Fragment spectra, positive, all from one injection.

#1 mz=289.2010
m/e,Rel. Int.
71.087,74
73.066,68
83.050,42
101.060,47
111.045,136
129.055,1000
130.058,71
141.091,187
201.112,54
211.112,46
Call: C15H29O5+; most likely C15H28O5 as [M+H]+. No structure assigned. Confidence 1.00. RT = 11.1 min.
Peaks: 71.087 C5H11+ | 73.066 C4H9O+ | 83.050 C5H7O+ | 101.060 C5H9O2+ | 111.045 C6H7O2+ | 129.055 C6H9O3+ | 141.091 C8H13O2+ | 201.112 C10H17O4+ loss of C5H12O

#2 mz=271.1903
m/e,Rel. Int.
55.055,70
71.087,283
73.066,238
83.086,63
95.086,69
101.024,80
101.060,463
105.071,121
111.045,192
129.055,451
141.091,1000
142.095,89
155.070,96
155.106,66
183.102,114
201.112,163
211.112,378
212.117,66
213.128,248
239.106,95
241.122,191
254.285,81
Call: Composition C15H27O4+; not identified further. Confidence 0.99. RT = 11.1 min.
Peaks: 55.055 C4H7+ | 71.087 C5H11+ | 73.066 C4H9O+ | 83.086 C6H11+ | 95.086 C7H11+ | 101.024 C4H5O3+ | 101.060 C5H9O2+ | 105.071 C8H9+ | 111.045 C6H7O2+ | 129.055 C6H9O3+ | 141.091 C8H13O2+ | 155.070 C8H11O3+ | 155.106 C9H15O2+ | 183.102 C10H15O3+ loss of C5H12O | 201.112 C10H17O4+ loss of C5H10

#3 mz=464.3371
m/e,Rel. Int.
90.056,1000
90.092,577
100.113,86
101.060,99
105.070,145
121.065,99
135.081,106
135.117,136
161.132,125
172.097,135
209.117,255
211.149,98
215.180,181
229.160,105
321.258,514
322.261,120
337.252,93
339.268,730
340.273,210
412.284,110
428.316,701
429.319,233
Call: Tentative: Ala-DCA (C27H45NO5, [M+H]+), CC(NC(=O)CCC(C)C1CCC2C3CCC4CC(O)CCC4(C)C3CC(O)C12C)C(=O)O, or a close isomer. The isomer Ala-HDCA (CC(NC(=O)CCC(C)C1CCC2C3CC(O)C4CC(O)CCC4(C)C3CCC12C)C(=O)O) fits about as well. RT = 11.1 min.
Peaks: 90.056 C3H8NO2+ | 105.070 C8H9+ | 135.117 C10H15+ | 161.132 C12H17+ | 172.097 C8H14NO3+ | 211.149 C16H19+ | 215.180 C16H23+ | 229.160 C16H21O+ | 321.258 C24H33+ | 339.268 C24H35O+ | 428.316 C27H42NO3+ loss of 2 H2O

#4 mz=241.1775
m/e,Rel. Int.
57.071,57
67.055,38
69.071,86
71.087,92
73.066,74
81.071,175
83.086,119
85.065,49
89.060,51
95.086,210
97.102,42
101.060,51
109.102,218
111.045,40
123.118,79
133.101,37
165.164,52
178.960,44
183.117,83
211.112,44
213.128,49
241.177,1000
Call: C12H26NaO3+; most likely C12H26O3 as [M+Na]+. No structure assigned. Another ion of the same compound would help confirm this. Confidence 0.91. RT = 11.2 min.
Peaks: 57.071 C4H9+ | 67.055 C5H7+ | 69.071 C5H9+ | 71.087 C5H11+ | 73.066 C4H9O+ | 81.071 C6H9+ | 83.086 C6H11+ | 85.065 C5H9O+ | 95.086 C7H11+ | 97.102 C7H13+ | 101.060 C5H9O2+ | 109.102 C8H13+ | 123.118 C9H15+ | 165.164 C12H21+ loss of H5NaO3 | 241.177 precursor

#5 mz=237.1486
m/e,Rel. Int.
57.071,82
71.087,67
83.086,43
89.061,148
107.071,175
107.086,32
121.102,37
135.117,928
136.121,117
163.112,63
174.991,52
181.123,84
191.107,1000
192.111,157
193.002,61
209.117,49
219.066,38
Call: C14H21O3+; most likely C14H20O3 as [M+H]+. No structure assigned. Confidence 0.98. RT = 11.2 min.
Peaks: 57.071 C4H9+ | 71.087 C5H11+ | 83.086 C6H11+ | 107.071 C4H11O3+ | 135.117 C10H15+ | 163.112 C11H15O+ loss of C3H6O2 | 181.123 C11H17O2+ loss of C3H4O | 191.107 C12H15O2+ loss of C2H6O

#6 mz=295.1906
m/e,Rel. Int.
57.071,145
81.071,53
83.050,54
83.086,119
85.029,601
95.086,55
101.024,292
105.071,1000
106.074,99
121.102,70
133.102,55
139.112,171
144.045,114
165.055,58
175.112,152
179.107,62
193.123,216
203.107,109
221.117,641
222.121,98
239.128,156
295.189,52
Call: C17H27O4+; most likely C17H26O4 as [M+H]+. No structure assigned. Confidence 0.94. RT = 11.2 min.
Peaks: 57.071 C4H9+ | 81.071 C6H9+ | 83.050 C5H7O+ | 83.086 C6H11+ | 85.029 C4H5O2+ | 95.086 C7H11+ | 101.024 C4H5O3+ | 105.071 C8H9+ | 121.102 C9H13+ | 133.102 C10H13+ | 139.112 C9H15O+ | 165.055 C9H9O3+ | 175.112 C12H15O+ | 179.107 C11H15O2+ | 193.123 C12H17O2+ | 221.117 C13H17O3+ loss of C4H10O | 239.128 C13H19O4+ loss of C4H8 | 295.189 precursor

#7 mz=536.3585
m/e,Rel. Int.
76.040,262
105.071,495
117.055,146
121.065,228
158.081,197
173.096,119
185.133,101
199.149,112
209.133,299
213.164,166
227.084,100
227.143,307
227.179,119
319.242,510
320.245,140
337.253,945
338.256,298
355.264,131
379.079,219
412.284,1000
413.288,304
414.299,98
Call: C30H50NO7+; most likely C30H49NO7 as [M+H]+. No structure assigned. Confidence 0.93. RT = 11.2 min.
Peaks: 76.040 C2H6NO2+ | 105.071 C8H9+ | 117.055 C5H9O3+ | 121.065 C8H9O+ | 158.081 C7H12NO3+ | 173.096 C12H13O+ | 185.133 C14H17+ | 199.149 C15H19+ | 209.133 C16H17+ | 213.164 C16H21+ | 227.143 C16H19O+ | 227.179 C17H23+ | 355.264 C24H35O2+ | 412.284 C23H40O6+•

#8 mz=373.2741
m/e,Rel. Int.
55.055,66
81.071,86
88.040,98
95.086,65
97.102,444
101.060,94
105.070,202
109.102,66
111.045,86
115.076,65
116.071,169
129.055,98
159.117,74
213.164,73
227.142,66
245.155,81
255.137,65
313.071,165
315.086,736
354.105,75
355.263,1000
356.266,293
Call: Composition C24H37O3+; not identified further. Confidence 0.99. RT = 11.2 min.
Peaks: 55.055 C4H7+ | 81.071 C6H9+ | 95.086 C7H11+ | 97.102 C7H13+ | 101.060 C5H9O2+ | 105.070 C8H9+ | 109.102 C8H13+ | 111.045 C6H7O2+ | 115.076 C6H11O2+ | 129.055 C6H9O3+ | 159.117 C12H15+ | 213.164 C16H21+ | 245.155 C16H21O2+ | 355.263 C24H35O2+ loss of H2O

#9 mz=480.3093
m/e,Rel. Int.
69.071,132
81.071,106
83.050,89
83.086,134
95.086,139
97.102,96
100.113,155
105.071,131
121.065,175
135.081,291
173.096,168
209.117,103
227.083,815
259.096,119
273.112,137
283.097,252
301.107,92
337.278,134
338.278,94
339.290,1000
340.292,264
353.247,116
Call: Lipid: LPE 18:1 (C23H46NO7P, [M+H]+). RT = 11.2 min.
Peaks: 69.071 C5H9+ | 81.071 C6H9+ | 83.050 C5H7O+ | 83.086 C6H11+ | 95.086 C7H11+ | 97.102 C7H13+ | 100.113 C6H14N+ | 105.071 C8H9+ | 121.065 C8H9O+ | 135.081 C9H11O+ | 173.096 C12H13O+ | 209.117 C12H17O3+ | 227.083 C11H16O3P+ | 273.112 C9H22O7P+ | 339.290 C21H39O3+ | 353.247 C17H38O5P+

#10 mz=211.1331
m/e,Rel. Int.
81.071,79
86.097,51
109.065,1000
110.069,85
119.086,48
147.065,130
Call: Composition C12H19O3+; not identified further. Confidence 1.00. RT = 11.3 min.
Peaks: 81.071 C6H9+ | 109.065 C7H9O+ | 119.086 C9H11+ loss of C3H8O3

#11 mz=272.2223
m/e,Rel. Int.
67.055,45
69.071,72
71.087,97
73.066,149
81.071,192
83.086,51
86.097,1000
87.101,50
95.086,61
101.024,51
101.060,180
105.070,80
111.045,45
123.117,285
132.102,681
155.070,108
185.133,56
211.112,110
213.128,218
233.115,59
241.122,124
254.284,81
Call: C15H30NO3+; most likely C15H29NO3 as [M+H]+. No structure assigned. Confidence 0.84. RT = 11.3 min.
Peaks: 67.055 C5H7+ | 69.071 C5H9+ | 71.087 C5H11+ | 73.066 C4H9O+ | 81.071 C6H9+ | 83.086 C6H11+ | 86.097 C5H12N+ | 95.086 C7H11+ | 101.024 C4H5O3+ | 101.060 C5H9O2+ | 105.070 C8H9+ | 111.045 C6H7O2+ | 123.117 C9H15+ | 132.102 C6H14NO2+
Chance of each structure for C15H29NO3 [M+H]+: 4-methyl-2-(7-methyloctanoylamino)pentanoic acid, CC(C)CCCCCC(=O)NC(CC(C)C)C(=O)O: 0.14 | 2-(7-methyloctanoylamino)hexanoic acid, CCCCC(NC(=O)CCCCCC(C)C)C(=O)O: 0.05 | other: 0.81

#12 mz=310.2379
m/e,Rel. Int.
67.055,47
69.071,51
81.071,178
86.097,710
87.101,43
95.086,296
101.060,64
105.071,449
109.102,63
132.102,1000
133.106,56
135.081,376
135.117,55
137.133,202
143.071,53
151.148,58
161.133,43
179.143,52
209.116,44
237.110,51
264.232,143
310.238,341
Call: C18H32NO3+; most likely C18H31NO3 as [M+H]+. No structure assigned. Likely class: Carboxylic acids and derivatives. Confidence 0.96. RT = 11.3 min.
Peaks: 67.055 C5H7+ | 69.071 C5H9+ | 81.071 C6H9+ | 86.097 C5H12N+ | 95.086 C7H11+ | 101.060 C5H9O2+ | 105.071 C8H9+ | 109.102 C8H13+ | 132.102 C6H14NO2+ | 135.081 C9H11O+ | 135.117 C10H15+ | 137.133 C10H17+ | 143.071 C7H11O3+ | 151.148 C11H19+ | 161.133 C12H17+ | 179.143 C12H19O+ | 264.232 C17H30NO+ loss of CH2O2 | 310.238 precursor

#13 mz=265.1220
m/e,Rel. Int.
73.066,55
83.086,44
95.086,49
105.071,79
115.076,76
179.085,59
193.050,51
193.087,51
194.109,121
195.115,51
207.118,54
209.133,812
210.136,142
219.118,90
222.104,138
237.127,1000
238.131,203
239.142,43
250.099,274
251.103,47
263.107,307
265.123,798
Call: Composition C18H17O2+; not identified further. Confidence 0.98. RT = 11.3 min.
Peaks: 73.066 C4H9O+ | 83.086 C6H11+ | 95.086 C7H11+ | 105.071 C8H9+ | 115.076 C6H11O2+ | 179.085 C14H11+ loss of C4H6O2 | 194.109 C15H14+• | 207.118 C16H15+ loss of C2H2O2 | 209.133 C16H17+ loss of C2O2 | 219.118 C17H15+ loss of CH2O2 | 222.104 C16H14O+• | 237.127 C17H17O+ loss of CO | 250.099 C17H14O2+• | 265.123 precursor

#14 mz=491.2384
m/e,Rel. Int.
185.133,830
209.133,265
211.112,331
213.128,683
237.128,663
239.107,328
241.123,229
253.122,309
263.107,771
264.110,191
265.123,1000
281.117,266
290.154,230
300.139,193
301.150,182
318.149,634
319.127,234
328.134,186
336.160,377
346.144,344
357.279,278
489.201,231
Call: C25H35N2O8+; most likely C25H31NO8 as [M+NH4]+. No structure assigned. Confidence 0.96. RT = 11.4 min.
Peaks: 185.133 C14H17+ | 209.133 C16H17+ | 211.112 C15H15O+ | 213.128 C15H17O+ | 237.128 C17H17O+ | 239.107 C16H15O2+ | 241.123 C16H17O2+ | 253.122 C17H17O2+ | 263.107 C18H15O2+ | 265.123 C18H17O2+ | 281.117 C18H17O3+ | 290.154 C17H22O4+• | 319.127 C13H21NO8+• | 328.134 C22H18NO2+ | 336.160 C18H24O6+• | 346.144 C22H20NO3+
Chance of each structure for C25H31NO8 [M+NH4]+: CC=C(C=C(C)C=C(C)C=CC=C(C)C(=O)C12OC1C(O)(CCOC(C)=O)NC2=O)C(=O)OC (in silico): 0.12 | other: 0.88

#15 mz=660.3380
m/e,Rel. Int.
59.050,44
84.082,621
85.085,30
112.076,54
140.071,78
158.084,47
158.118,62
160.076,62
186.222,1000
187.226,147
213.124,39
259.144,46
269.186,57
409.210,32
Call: C36H46N5O7+; most likely C36H45N5O7 as [M+H]+. No structure assigned. Likely class: Carboxylic acids and derivatives. Confidence 0.97. RT = 11.4 min.
Peaks: 59.050 C3H7O+ | 84.082 C5H10N+ | 112.076 C6H10NO+ | 140.071 C7H10NO2+ | 158.118 C8H16NO2+ | 160.076 C10H10NO+ | 186.222 C12H28N+ | 269.186 C14H25N2O3+

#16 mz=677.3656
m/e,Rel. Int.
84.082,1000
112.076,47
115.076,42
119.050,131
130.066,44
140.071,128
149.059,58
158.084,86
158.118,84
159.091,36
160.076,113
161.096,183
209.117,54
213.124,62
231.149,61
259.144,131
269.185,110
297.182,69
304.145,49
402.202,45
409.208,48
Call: Composition C36H49N6O7+; not identified further. Another ion of the same compound would help confirm this. Confidence 0.91. RT = 11.4 min.
Peaks: 84.082 C5H10N+ | 112.076 C6H10NO+ | 115.076 C6H11O2+ | 119.050 C8H7O+ | 130.066 C9H8N+ | 140.071 C7H10NO2+ | 158.118 C8H16NO2+ | 160.076 C10H10NO+ | 161.096 C11H13O+ | 209.117 C12H17O3+ | 213.124 C10H17N2O3+ | 231.149 C14H19N2O+ | 259.144 C15H19N2O2+ | 304.145 C19H18N3O+ | 409.208 C19H29N4O6+

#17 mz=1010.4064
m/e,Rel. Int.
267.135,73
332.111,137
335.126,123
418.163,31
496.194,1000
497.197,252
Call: No confident match or formula. RT = 11.4 min

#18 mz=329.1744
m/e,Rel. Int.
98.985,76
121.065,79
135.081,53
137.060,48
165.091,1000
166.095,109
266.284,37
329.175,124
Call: Composition C20H25O4+; not identified further. Confidence 0.97. RT = 11.4 min.
Peaks: 121.065 C8H9O+ | 135.081 C9H11O+ | 137.060 C8H9O2+ | 165.091 C10H13O2+ | 329.175 precursor

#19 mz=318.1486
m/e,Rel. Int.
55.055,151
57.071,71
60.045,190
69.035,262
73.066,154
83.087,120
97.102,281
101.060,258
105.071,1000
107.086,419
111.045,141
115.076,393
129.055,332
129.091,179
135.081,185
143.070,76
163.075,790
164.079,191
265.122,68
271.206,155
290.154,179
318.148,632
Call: Composition C21H20NO2+; not identified further. Another ion of the same compound would help confirm this. Confidence 0.96. RT = 11.4 min.
Peaks: 55.055 C4H7+ | 57.071 C4H9+ | 60.045 C2H6NO+ | 69.035 C4H5O+ | 73.066 C4H9O+ | 83.087 C6H11+ | 97.102 C7H13+ | 101.060 C5H9O2+ | 105.071 C8H9+ | 107.086 C8H11+ | 111.045 C6H7O2+ | 115.076 C6H11O2+ | 129.091 C7H13O2+ | 135.081 C9H11O+ | 163.075 C10H11O2+ | 265.122 C18H17O2+ loss of C3H3N | 290.154 C20H20NO+ loss of CO | 318.148 precursor

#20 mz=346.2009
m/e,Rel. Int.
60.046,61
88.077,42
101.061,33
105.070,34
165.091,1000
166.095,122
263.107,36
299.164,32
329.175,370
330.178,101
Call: Composition C20H28NO4+; not identified further. Confidence 1.00. RT = 11.4 min.
Peaks: 165.091 C10H13O2+ | 329.175 C20H25O4+ loss of NH3

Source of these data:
Organism or sample type: Fusarium fujikuroi
Acquired on: Q Exactive
Material: culture extract
Medium: low-nitrogen ICI medium (6 mM NH4NO3)
Treatment: unconditioned medium control
Project: Fusarium
